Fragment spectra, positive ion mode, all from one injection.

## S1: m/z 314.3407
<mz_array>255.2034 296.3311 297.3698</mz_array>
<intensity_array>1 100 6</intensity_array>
<assignment>"" "C20H42N+ loss of H2O" ""</assignment>
Assignment: Composition C20H44NO+; not identified further. Retention 42.2 min.
Ranked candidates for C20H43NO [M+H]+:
Paecilaminol, CCC(C)CC(C)CCCCCCCCCCC(O)C(C)N: 12%
something else: 88%

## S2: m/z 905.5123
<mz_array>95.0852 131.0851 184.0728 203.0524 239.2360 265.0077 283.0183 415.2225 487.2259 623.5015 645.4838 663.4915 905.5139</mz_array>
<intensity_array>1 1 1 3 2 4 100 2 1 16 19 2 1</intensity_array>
<assignment>"" "" "" "" "" "C6H11NaO8P+" "C6H13NaO9P+" "" "" "" "" "" "C47H79NaO13P+ (precursor)"</assignment>
Assignment: [M+Na]+ of PI 38:6, C47H79O13P. Retention 44.0 min.

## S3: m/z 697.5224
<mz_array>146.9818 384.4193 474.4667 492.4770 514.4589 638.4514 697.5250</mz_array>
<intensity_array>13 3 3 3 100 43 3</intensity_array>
<assignment>"C2H5NaO4P+" "" "" "" "C32H61NNaO2+" "C34H66NNaO6P+ loss of C3H9N" "C37H75N2NaO6P+ (precursor)"</assignment>
Assignment: [M+Na]+ of SM 32:1;O2, C37H75N2O6P. Retention 44.4 min.

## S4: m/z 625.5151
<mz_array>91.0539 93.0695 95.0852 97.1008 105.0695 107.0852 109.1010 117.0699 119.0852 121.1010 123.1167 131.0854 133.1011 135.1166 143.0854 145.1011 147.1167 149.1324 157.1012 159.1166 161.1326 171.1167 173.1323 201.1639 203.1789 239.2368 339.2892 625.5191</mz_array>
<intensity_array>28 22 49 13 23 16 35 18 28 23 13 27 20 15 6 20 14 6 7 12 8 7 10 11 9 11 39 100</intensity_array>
<assignment>"C7H7+" "C7H9+" "C7H11+" "C7H13+" "C8H9+" "C8H11+" "C8H13+" "C9H9+" "C9H11+" "C9H13+" "C9H15+" "C10H11+" "C10H13+" "C10H15+" "C11H11+" "C11H13+" "C11H15+" "C11H17+" "C12H13+" "C12H15+" "C12H17+" "C13H15+" "C13H17+" "C15H21+" "C15H23+" "C16H31O+" "C21H39O3+" "C41H69O4+ (precursor)"</assignment>
Assignment: C41H69O4+; most likely C41H70O5 as [M+H-H2O]+. No structure assigned. Class: Glycerolipids. Retention 45.4 min.

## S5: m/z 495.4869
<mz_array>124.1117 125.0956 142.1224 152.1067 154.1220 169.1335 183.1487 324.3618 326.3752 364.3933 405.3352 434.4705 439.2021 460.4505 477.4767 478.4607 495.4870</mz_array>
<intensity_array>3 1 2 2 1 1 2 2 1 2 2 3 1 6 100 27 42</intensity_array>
<assignment>"" "" "" "" "" "" "" "" "" "" "" "" "" "C31H58NO+ loss of H2O + NH3" "C31H61N2O+ loss of H2O" "C31H60NO2+ loss of NH3" "C31H63N2O2+ (precursor)"</assignment>
Assignment: C31H63N2O2+; most likely C31H62N2O2 as [M+H]+. No structure assigned. Retention 44.5 min.

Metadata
Species: Homo sapiens
Acquired on: LTQ Orbitrap Velos
Time: 18 hours
Treatment: icMERS-CoV infection
Material: Calu-3 2B4 cells
Method: lipidomics, positive mode
Dataset: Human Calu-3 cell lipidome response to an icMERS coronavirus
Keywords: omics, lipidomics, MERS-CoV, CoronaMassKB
